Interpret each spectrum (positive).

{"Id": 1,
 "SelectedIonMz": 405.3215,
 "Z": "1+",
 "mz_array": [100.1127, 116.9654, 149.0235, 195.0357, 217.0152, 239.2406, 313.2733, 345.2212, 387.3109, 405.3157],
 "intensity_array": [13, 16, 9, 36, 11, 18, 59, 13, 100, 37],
 "ion": ["", "", "", "", "", "", "C19H37O3+ loss of C3H8O3", "", "C22H43O5+ loss of H2O", ""]}
Interpretation: Ion formula C22H45O6+; adduct and structure open. This ion alone may not settle the call. (p = 0.91). Eluted at 148 s.

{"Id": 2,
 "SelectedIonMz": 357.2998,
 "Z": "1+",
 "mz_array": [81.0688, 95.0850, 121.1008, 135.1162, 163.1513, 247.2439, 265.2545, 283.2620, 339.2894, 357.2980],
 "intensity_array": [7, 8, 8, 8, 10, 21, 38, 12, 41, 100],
 "ion": ["C6H9+", "C7H11+", "C9H13+", "C10H15+", "", "C18H31+", "C18H33O+ loss of C3H8O3", "C18H35O2+ loss of C3H6O2", "C21H39O3+ loss of H2O", "C21H41O4+ precursor"]}
Interpretation: Ion formula C21H41O4+; adduct and structure open. Likely class: Glycerolipids. (p = 1.00). Eluted at 79 s.

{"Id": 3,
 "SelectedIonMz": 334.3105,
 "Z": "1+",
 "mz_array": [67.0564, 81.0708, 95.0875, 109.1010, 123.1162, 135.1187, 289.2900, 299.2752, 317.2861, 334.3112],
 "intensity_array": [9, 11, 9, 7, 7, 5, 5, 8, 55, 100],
 "ion": ["", "C6H9+", "", "C8H13+", "C9H15+", "", "C21H37+ loss of CH3NO", "C22H35+ loss of H2O + NH3", "C22H37O+ loss of NH3", "C22H40NO+ precursor"]}
Interpretation: Ion formula C22H40NO+; adduct and structure open. (p = 0.99). Eluted at 199 s.

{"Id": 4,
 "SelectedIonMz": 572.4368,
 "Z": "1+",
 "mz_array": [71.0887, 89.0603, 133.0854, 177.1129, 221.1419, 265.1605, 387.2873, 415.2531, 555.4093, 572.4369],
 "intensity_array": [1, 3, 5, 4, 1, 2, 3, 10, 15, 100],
 "ion": ["", "C4H9O2+", "C6H13O3+", "C8H17O4+", "", "C19H21O+", "", "C18H39O10+", "C28H59O10+ loss of NH3", "C28H62NO10+ precursor"]}
Interpretation: C28H62NO10+; most likely C28H58O10 as [M+NH4]+. No structure assigned. Likely class: Organooxygen compounds. (p = 0.94). Eluted at 67 s.
Candidates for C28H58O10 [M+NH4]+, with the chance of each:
CCCCCCCCCCOCCOCCOCCOCCOCCOCCOCCOCCOCCO (52%)
CC(C)CCCCCCCOCCOCCOCCOCCOCCOCCOCCOCCOCCO (6%)
not listed (42%)

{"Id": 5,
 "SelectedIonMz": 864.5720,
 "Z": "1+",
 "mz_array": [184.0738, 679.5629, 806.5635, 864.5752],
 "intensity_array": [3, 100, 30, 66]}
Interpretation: Fragments are those of a phosphatidylserine. Mass fits PS 42:6, C48H82NO10P, as [M+H]+. Eluted at 358 s.

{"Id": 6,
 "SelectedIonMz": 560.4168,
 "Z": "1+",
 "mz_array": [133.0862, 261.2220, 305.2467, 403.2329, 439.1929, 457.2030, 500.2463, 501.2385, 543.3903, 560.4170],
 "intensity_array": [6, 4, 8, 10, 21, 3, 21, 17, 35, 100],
 "ion": ["", "C18H29O+", "C20H33O2+", "C20H35O8+", "", "", "", "", "C30H55O8+ loss of NH3", "C30H58NO8+ precursor"]}
Interpretation: C30H58NO8+; most likely C30H54O8 as [M+NH4]+. No structure assigned. (p = 0.90). Eluted at 103 s.
Candidates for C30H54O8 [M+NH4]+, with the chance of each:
CCCCCCCCCCc1ccc(OCCOCCOCCOCCOCCOCCOCCO)cc1 (in silico) (17%)
not listed (83%)

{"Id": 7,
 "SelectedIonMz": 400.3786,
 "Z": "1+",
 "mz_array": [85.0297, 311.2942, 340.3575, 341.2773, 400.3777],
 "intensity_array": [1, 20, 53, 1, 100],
 "ion": ["", "C20H39O2+ loss of C4H11NO", "C22H46NO+ loss of C2H4O2", "", "C24H50NO3+ precursor"]}
Interpretation: Ion formula C24H50NO3+; adduct and structure open. (p = 0.95). Eluted at 197 s.

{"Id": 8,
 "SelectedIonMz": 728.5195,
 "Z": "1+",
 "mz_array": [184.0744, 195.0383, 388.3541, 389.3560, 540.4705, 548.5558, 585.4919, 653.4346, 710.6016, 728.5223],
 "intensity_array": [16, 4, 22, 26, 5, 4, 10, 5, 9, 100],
 "ion": ["C5H15NO4P+", "", "", "", "", "", "C38H65O4+", "", "", "C40H75NO8P+ precursor"]}
Interpretation: Level 3: PC 32:3 | C40H74NO8P | [M+H]+. Eluted at 327 s.

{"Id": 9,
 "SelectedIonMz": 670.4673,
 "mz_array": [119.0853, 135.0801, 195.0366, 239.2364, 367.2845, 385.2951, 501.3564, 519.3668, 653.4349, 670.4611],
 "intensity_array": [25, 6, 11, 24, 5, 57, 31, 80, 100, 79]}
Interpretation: Unassigned. Eluted at 312 s.

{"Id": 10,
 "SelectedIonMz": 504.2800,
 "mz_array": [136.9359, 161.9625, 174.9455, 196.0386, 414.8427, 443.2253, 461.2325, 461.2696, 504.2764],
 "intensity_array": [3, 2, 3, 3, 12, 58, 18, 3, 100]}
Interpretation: Not annotated. Eluted at 182 s.

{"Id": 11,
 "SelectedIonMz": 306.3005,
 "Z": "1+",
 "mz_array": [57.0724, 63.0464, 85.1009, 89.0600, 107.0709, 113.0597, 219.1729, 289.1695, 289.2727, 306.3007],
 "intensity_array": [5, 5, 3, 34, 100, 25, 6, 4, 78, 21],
 "ion": ["", "", "", "", "C4H11O3+", "", "", "", "C17H37O3+ loss of NH3", "C17H40NO3+ precursor"]}
Interpretation: C17H40NO3+; most likely C17H36O3 as [M+NH4]+. No structure assigned. Likely class: Organooxygen compounds. (p = 0.94). Eluted at 148 s.
Candidates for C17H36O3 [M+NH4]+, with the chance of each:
2-(2-tridecoxyethoxy)ethanol, CCCCCCCCCCCCCOCCOCCO (44%)
2-[2-(11-methyldodecoxy)ethoxy]ethanol, CC(C)CCCCCCCCCCOCCOCCO (3%)
not listed (53%)

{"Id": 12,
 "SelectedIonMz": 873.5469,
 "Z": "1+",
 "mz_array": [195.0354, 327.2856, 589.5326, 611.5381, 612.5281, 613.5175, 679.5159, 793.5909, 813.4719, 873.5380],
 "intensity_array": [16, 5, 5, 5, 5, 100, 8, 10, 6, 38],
 "ion": ["", "", "", "C41H71O3+", "", "C40H69O4+", "C40H71O8+", "", "", ""]}
Interpretation: [M+H]+ of PI 37:4, C46H81O13P. (p = 0.93). Eluted at 336 s.

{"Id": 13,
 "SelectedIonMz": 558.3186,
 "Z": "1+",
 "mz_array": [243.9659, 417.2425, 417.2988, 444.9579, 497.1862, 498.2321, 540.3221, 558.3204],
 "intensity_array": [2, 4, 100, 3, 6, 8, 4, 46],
 "ion": ["", "C21H38O6P+", "C26H41O4+", "", "", "", "", "C28H49NO8P+ precursor"]}
Interpretation: Ion formula C28H49NO8P+; adduct and structure open. Likely class: Glycerophospholipids. (p = 0.97). Eluted at 124 s.

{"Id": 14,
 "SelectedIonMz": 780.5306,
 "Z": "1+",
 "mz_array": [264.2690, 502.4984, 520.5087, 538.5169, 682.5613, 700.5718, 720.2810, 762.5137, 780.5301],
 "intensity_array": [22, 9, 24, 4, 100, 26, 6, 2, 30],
 "ion": ["C18H34N+", "C34H64NO+", "C34H66NO2+", "", "C40H76NO7+ loss of H2O4S", "C40H78NO8+ loss of SO3", "", "", "C40H78NO11S+ precursor"]}
Interpretation: C40H78NO11S+; most likely C40H77NO11S as [M+H]+. No structure assigned. Likely class: Sphingolipids. (p = 0.97). Eluted at 300 s.

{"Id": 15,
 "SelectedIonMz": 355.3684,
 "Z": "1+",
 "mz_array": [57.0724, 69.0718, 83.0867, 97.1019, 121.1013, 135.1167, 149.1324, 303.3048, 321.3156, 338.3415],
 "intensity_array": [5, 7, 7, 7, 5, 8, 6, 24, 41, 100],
 "ion": ["", "", "C6H11+", "C7H13+", "C9H13+", "C10H15+", "C11H17+", "", "", "C22H44NO+ loss of NH3"]}
Interpretation: Ion formula probably C22H47N2O+. (p = 0.81). Eluted at 273 s.

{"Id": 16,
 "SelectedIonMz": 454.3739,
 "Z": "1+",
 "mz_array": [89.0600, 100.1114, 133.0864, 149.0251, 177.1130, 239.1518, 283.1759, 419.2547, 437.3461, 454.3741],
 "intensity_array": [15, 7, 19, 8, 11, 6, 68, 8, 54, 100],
 "ion": ["C4H9O2+", "", "C6H13O3+", "", "C8H17O4+", "", "C12H27O7+", "", "C23H49O7+ loss of NH3", "C23H52NO7+ precursor"]}
Interpretation: C23H52NO7+; most likely C23H48O7 as [M+NH4]+. No structure assigned. Likely class: Organooxygen compounds. (p = 0.96). Eluted at 87 s.
Candidates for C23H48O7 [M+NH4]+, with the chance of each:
CCCCCCCCCCCOCCOCCOCCOCCOCCOCCO (39%)
CCCCCCCCCC(C)OCCOCCOCCOCCOCCOCCO (in silico) (3%)
not listed (58%)

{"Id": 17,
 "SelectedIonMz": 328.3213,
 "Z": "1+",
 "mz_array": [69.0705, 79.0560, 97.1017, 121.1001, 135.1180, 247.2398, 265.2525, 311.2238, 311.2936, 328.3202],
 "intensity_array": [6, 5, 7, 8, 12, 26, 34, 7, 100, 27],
 "ion": ["C5H9+", "", "C7H13+", "", "C10H15+", "", "C18H33O+ loss of C2H9NO", "", "C20H39O2+ loss of NH3", "C20H42NO2+ precursor"]}
Interpretation: Ion formula C20H42NO2+; adduct and structure open. This ion alone may not settle the call. (p = 0.92). Eluted at 324 s.

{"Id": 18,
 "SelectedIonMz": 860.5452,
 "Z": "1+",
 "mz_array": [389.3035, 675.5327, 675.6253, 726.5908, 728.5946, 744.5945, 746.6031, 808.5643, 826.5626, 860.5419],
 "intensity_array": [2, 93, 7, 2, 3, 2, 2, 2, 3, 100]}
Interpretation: phosphatidylserine; PS 42:8; C48H78NO10P; [M+H]+. Eluted at 331 s.

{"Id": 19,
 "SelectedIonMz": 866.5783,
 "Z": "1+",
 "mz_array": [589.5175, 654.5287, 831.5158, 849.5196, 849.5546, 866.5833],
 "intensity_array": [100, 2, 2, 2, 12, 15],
 "ion": ["C38H69O4+", "", "", "", "C44H82O13P+ loss of NH3", "C44H85NO13P+ precursor"]}
Interpretation: Level 3: PI 35:2 | C44H81O13P | [M+NH4]+. Eluted at 336 s.

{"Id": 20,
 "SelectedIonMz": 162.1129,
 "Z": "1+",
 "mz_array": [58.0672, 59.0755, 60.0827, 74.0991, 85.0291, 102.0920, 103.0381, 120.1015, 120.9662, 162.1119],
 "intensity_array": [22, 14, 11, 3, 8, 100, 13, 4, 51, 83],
 "ion": ["", "", "", "", "C4H5O2+ loss of C3H11NO", "C5H12NO+ loss of C2H4O2", "C4H7O3+ loss of C3H9N", "", "", "C7H16NO3+ precursor"]}
Interpretation: Ion formula C7H16NO3+; adduct and structure open. (p = 1.00). Eluted at 24 s.

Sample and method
Organism or sample type: Mus musculus
Strain: BTBR
Method: QTOF positive mode
Genotype: wild type
Time: 36 weeks of age
Material: sciatic nerve
Treatment: high-fat diet (54% kcal lard)
Study: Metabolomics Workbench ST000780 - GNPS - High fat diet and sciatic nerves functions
